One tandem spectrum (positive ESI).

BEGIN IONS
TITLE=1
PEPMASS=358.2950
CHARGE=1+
59.050 100 C3H7O+
70.066 54 C4H8N+
72.081 34 C4H10N+
84.045 37 C4H6NO+
84.081 42 C5H10N+
86.097 65 C5H12N+
89.060 67
103.076 90 C5H11O2+
104.107 40 C5H14NO+
120.081 33 C8H10N+
133.086 48
206.118 36
340.212 42
341.216 46
END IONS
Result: Ion formula C20H40NO4+; adduct and structure open. (p = 0.97). tR 3.2 min.

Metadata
Organism: Papio
Acquired on: Q Exactive
Preparation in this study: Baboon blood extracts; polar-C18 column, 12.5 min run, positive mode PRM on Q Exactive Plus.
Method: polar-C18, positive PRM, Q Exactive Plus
Material: blood
Study: Massive UTEP BB Pos PRM 04192019
